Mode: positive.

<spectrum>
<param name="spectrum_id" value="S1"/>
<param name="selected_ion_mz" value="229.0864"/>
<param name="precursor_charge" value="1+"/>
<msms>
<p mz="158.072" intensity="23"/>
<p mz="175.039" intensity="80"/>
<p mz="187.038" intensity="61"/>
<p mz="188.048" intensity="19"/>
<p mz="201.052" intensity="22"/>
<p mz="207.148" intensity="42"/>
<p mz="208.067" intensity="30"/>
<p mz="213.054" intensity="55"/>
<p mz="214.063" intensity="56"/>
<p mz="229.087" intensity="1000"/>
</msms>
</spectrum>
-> The ion is C14H13O3+. RT = 8.5 min.
Structure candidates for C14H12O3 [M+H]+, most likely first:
- 10% Seselin, CC1(C)C=Cc2c(ccc3ccc(=O)oc23)O1
- 7% 2-prop-1-en-2-yl-2,3-dihydrofuro[2,3-g]chromen-6-one, C=C(C)C1Cc2cc3oc(=O)ccc3cc2O1
- 83% not listed

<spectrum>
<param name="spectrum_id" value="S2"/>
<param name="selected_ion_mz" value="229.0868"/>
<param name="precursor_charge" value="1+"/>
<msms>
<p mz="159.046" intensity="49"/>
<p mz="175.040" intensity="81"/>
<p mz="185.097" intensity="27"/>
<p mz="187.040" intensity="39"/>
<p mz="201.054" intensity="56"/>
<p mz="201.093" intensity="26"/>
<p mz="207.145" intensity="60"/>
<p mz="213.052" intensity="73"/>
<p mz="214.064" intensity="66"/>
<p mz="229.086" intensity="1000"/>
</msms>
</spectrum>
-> The ion is C14H13O3+. RT = 8.6 min.
Structure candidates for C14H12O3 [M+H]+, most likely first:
- 32% Seselin, CC1(C)C=Cc2c(ccc3ccc(=O)oc23)O1
- 8% 2,2-dimethylpyrano[3,2-h]chromen-9-one, CC1(C)C=Cc2ccc3ccc(=O)oc3c2O1
- 60% not listed

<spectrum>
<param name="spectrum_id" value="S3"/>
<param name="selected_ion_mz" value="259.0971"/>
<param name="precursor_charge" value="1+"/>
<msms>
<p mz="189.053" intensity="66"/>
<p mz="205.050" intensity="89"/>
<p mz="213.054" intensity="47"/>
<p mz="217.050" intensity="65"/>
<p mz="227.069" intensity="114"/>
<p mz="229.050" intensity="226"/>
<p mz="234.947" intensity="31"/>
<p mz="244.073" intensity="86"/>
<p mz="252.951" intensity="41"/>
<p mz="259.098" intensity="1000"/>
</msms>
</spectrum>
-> The ion is C15H15O4+. RT = 8.7 min

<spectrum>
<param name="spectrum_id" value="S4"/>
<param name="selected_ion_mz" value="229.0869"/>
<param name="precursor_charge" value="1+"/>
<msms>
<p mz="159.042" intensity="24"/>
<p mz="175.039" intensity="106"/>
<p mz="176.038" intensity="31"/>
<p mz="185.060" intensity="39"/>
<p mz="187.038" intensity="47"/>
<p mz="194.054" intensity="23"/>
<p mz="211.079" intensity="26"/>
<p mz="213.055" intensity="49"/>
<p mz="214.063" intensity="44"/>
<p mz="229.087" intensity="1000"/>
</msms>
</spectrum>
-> Ion C14H13O3+, likely [M+H]+ of C14H12O3; structure open. RT = 8.7 min.
Structure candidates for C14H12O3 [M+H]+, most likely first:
- 18% Seselin, CC1(C)C=Cc2c(ccc3ccc(=O)oc23)O1
- 11% Xanthyletin, CC1(C)C=Cc2cc3ccc(=O)oc3cc2O1
- 71% not listed

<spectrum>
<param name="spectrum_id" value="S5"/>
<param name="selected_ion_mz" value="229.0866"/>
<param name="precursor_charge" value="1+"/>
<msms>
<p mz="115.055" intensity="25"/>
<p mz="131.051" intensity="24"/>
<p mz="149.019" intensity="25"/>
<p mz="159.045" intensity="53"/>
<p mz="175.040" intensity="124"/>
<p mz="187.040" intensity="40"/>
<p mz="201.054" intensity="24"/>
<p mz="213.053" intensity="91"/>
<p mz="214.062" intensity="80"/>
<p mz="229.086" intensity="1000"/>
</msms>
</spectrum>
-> Ion C14H13O3+, likely [M+H]+ of C14H12O3; structure open. RT = 9.1 min.
Structure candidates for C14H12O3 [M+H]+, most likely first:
- 18% Seselin, CC1(C)C=Cc2c(ccc3ccc(=O)oc23)O1
- 11% Xanthyletin, CC1(C)C=Cc2cc3ccc(=O)oc3cc2O1
- 71% not listed

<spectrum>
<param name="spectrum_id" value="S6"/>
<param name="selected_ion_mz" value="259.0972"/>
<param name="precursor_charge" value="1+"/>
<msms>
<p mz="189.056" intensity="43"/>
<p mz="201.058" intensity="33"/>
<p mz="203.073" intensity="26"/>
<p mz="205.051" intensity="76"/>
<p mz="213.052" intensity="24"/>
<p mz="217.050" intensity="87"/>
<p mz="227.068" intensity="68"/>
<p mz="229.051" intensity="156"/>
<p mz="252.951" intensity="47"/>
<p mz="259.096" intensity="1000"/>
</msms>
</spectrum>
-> The ion is C15H15O4+. RT = 9.1 min

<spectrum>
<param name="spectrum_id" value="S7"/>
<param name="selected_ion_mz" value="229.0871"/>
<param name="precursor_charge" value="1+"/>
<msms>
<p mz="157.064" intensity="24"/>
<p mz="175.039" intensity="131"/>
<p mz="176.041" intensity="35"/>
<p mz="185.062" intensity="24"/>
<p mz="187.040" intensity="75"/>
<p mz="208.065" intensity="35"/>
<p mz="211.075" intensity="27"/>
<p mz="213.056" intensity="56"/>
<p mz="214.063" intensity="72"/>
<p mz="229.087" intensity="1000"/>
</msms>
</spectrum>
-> Ion C14H13O3+, likely [M+H]+ of C14H12O3; structure open. RT = 9.1 min.
Structure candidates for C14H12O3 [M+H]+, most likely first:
- 9% Seselin, CC1(C)C=Cc2c(ccc3ccc(=O)oc23)O1
- 9% Xanthyletin, CC1(C)C=Cc2cc3ccc(=O)oc3cc2O1
- 82% not listed

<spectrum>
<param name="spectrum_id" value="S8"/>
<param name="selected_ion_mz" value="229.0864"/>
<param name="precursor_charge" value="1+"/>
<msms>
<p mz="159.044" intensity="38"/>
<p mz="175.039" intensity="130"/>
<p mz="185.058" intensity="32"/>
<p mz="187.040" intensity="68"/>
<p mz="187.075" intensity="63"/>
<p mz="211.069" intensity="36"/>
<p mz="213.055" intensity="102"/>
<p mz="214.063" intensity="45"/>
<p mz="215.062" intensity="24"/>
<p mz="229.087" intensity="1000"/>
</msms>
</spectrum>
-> The ion is C14H13O3+. RT = 9.2 min

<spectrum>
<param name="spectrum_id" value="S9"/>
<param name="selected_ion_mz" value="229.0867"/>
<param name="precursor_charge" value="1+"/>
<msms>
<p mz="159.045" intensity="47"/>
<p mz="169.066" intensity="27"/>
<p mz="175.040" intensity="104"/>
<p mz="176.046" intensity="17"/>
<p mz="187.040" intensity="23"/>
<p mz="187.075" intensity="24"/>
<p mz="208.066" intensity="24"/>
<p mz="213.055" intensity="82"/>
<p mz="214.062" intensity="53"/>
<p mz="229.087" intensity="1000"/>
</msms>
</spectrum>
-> The ion is C14H13O3+. RT = 9.2 min

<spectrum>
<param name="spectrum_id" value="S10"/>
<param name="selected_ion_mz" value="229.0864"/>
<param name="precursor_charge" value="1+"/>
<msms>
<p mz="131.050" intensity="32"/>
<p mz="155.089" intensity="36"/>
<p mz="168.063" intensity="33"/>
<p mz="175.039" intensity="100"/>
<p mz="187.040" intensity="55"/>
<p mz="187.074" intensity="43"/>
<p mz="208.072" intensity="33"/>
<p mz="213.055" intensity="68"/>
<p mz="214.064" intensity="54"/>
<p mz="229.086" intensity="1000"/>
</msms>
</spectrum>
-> The ion is C14H13O3+. RT = 9.3 min.
Structure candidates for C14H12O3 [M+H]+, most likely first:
- 24% Seselin, CC1(C)C=Cc2c(ccc3ccc(=O)oc23)O1
- 12% 2-prop-1-en-2-yl-2,3-dihydrofuro[2,3-g]chromen-6-one, C=C(C)C1Cc2cc3oc(=O)ccc3cc2O1
- 9% angenomalin, C=C(C)C1Cc2c(ccc3ccc(=O)oc23)O1
- 55% not listed

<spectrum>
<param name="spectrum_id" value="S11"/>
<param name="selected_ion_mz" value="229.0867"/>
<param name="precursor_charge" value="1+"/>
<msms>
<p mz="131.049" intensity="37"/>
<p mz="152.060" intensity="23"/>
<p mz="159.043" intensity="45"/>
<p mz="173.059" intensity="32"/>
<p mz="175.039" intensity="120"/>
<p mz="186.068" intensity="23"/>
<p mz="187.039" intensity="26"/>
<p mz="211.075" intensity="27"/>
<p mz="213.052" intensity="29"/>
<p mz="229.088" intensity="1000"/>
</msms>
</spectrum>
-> The ion is C14H13O3+. RT = 9.4 min

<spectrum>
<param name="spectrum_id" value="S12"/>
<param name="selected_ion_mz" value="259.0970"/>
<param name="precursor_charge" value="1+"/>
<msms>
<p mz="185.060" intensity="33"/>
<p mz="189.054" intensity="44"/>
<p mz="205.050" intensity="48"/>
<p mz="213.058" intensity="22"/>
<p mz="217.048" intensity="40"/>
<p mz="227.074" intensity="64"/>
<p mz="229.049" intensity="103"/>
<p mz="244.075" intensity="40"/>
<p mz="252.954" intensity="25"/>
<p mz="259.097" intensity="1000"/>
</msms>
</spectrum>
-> The ion is C15H15O4+. RT = 9.6 min.
Structure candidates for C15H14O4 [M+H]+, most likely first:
- 14% 4-methoxy-8,8-dimethylpyrano[2,3-f]chromen-2-one, COc1cc(=O)oc2c3c(ccc12)OC(C)(C)C=C3
- 9% Xanthoxyletin, COc1c2c(cc3oc(=O)ccc13)OC(C)(C)C=C2
- 8% Alloxanthoxyletin, COc1cc2oc(=O)ccc2c2c1C=CC(C)(C)O2
- 7% 5-Methoxyseselin, COc1cc2c(c3oc(=O)ccc13)C=CC(C)(C)O2
- 5% 3-methoxy-8,8-dimethylpyrano[2,3-f]chromen-2-one, COc1cc2ccc3c(c2oc1=O)C=CC(C)(C)O3
- 57% not listed

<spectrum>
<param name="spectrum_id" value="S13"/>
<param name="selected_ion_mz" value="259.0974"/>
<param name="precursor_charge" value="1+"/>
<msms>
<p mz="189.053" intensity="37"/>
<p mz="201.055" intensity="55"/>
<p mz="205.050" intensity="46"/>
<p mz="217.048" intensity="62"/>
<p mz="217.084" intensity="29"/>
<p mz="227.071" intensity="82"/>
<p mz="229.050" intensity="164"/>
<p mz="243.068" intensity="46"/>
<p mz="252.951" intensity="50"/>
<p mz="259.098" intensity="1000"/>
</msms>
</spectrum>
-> The ion is C15H15O4+. RT = 9.6 min

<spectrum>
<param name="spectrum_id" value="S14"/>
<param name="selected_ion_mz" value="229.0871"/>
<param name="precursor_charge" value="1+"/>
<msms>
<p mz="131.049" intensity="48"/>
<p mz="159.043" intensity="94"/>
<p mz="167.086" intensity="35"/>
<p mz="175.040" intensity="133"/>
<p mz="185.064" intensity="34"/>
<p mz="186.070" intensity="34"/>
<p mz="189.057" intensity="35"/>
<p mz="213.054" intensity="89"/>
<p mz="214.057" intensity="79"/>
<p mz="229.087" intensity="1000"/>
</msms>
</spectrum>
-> Ion C14H13O3+, likely [M+H]+ of C14H12O3; structure open. RT = 9.8 min.
Structure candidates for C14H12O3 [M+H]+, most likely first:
- 18% Seselin, CC1(C)C=Cc2c(ccc3ccc(=O)oc23)O1
- 11% Xanthyletin, CC1(C)C=Cc2cc3ccc(=O)oc3cc2O1
- 71% not listed

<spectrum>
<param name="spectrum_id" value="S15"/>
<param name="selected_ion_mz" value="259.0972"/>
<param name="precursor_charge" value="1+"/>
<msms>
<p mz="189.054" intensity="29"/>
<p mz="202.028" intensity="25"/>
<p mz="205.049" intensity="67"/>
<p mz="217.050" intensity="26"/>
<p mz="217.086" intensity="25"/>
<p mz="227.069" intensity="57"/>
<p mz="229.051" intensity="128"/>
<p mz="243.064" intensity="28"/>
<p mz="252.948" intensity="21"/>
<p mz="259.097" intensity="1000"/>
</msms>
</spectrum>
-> Ion C15H15O4+, likely [M+H]+ of C15H14O4; structure open. RT = 10.2 min.
Structure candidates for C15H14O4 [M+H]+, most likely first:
- 24% Xanthoxyletin, COc1c2c(cc3oc(=O)ccc13)OC(C)(C)C=C2
- 7% 5-Methoxyseselin, COc1cc2c(c3oc(=O)ccc13)C=CC(C)(C)O2
- 69% not listed

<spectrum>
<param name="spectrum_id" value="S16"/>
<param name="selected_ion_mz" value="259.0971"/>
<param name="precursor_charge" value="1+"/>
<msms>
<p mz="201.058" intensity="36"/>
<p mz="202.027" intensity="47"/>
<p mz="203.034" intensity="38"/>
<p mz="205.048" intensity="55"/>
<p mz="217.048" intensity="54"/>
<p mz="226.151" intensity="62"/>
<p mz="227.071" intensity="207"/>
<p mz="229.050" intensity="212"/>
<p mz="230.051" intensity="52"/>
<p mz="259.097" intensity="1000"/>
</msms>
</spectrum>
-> The ion is C15H15O4+. Likely class: Coumarins and derivatives. RT = 10.3 min.
Structure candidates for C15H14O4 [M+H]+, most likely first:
- 18% Xanthoxyletin, COc1c2c(cc3oc(=O)ccc13)OC(C)(C)C=C2
- 9% Alloxanthoxyletin, COc1cc2oc(=O)ccc2c2c1C=CC(C)(C)O2
- 7% Luvangetin, COc1c2c(cc3ccc(=O)oc13)C=CC(C)(C)O2
- 66% not listed

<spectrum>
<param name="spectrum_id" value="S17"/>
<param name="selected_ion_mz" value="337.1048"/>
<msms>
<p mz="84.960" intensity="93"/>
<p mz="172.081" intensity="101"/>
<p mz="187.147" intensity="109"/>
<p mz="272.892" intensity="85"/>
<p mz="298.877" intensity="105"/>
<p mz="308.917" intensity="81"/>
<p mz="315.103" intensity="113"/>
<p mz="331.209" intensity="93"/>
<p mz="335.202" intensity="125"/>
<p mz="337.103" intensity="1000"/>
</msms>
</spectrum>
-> Not annotated. RT = 10.5 min

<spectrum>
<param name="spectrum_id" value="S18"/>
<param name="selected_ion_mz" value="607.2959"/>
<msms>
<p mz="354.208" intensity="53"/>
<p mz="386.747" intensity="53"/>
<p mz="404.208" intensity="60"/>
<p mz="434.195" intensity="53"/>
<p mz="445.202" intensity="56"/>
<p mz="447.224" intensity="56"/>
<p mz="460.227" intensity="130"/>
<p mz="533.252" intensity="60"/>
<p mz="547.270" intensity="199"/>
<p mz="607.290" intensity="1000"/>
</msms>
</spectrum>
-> Not annotated. RT = 11.0 min

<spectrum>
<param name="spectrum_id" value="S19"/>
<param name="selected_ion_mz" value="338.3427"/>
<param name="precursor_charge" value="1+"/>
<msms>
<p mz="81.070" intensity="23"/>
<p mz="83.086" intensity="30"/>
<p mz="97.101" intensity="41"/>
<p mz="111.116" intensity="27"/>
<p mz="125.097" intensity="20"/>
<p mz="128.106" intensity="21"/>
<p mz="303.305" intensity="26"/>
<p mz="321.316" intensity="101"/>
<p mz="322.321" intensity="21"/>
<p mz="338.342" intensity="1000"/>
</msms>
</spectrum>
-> [M+H]+ of C22H43NO. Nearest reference: FA 22:1 amide; the fit is partial. Belongs to fatty acid amide. RT = 11.4 min

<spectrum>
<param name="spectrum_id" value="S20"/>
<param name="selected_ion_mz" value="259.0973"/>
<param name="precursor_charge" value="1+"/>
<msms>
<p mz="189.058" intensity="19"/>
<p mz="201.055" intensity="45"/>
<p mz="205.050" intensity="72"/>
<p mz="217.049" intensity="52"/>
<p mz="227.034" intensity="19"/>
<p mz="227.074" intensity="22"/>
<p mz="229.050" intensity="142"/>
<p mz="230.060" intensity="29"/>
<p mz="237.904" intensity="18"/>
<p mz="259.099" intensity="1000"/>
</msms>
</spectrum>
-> The ion is C15H15O4+. RT = 11.4 min.
Structure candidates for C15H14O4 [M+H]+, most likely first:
- 10% 5-Methoxyseselin, COc1cc2c(c3oc(=O)ccc13)C=CC(C)(C)O2
- 5% Alloxanthoxyletin, COc1cc2oc(=O)ccc2c2c1C=CC(C)(C)O2
- 85% not listed

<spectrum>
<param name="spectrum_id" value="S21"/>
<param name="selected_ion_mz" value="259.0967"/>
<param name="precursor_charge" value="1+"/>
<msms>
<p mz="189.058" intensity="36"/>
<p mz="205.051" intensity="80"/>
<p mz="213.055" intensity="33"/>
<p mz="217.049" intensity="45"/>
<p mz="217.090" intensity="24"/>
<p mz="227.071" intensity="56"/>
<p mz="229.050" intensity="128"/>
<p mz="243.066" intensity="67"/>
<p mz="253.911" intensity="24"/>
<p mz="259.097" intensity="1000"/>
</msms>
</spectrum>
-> The ion is C15H15O4+. RT = 12.0 min.
Structure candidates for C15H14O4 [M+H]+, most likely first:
- 25% Xanthoxyletin, COc1c2c(cc3oc(=O)ccc13)OC(C)(C)C=C2
- 5% Alloxanthoxyletin, COc1cc2oc(=O)ccc2c2c1C=CC(C)(C)O2
- 3% Ptaeroxylin, CC1=CCc2c(cc3oc(C)cc(=O)c3c2O)OC1
- 67% not listed

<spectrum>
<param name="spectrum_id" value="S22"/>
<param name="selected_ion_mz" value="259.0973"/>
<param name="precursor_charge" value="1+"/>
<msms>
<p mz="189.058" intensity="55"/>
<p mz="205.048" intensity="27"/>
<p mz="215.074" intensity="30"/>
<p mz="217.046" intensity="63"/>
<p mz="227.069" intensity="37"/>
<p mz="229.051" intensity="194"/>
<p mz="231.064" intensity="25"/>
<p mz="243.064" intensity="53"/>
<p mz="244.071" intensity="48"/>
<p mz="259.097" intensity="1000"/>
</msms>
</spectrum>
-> The ion is C15H15O4+. Likely class: Coumarins and derivatives. RT = 12.5 min.
Structure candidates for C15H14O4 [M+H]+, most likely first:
- 10% 5-Methoxyseselin, COc1cc2c(c3oc(=O)ccc13)C=CC(C)(C)O2
- 5% Luvangetin, COc1c2c(cc3ccc(=O)oc13)C=CC(C)(C)O2
- 4% Alloxanthoxyletin, COc1cc2oc(=O)ccc2c2c1C=CC(C)(C)O2
- 81% not listed

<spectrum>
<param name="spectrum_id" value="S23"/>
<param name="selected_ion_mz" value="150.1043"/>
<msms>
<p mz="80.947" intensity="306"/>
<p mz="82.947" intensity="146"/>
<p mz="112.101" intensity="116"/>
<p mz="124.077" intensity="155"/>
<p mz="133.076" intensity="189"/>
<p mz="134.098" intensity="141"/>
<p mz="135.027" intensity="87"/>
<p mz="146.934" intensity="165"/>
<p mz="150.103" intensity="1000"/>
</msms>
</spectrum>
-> Unassigned. RT = 12.8 min

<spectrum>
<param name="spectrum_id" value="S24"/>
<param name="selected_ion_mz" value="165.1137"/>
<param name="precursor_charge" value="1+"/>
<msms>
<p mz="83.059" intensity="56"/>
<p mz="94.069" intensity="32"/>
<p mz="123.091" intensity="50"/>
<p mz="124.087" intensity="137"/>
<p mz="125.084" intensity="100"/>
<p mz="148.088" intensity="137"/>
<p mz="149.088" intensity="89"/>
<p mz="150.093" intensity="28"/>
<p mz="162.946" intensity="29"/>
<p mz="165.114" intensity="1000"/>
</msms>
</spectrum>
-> The ion is C8H13N4+. RT = 14.6 min

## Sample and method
Species: Citrus sinensis
Acquired on: maXis 4G
Preparation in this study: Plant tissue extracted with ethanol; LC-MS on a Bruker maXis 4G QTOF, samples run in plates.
Sample metadata: hlb disease rating: 3; genotype: rootstock: Sour Orange; material: Leaf; strain: Parson Brown; health: Non-Survivor
Dataset: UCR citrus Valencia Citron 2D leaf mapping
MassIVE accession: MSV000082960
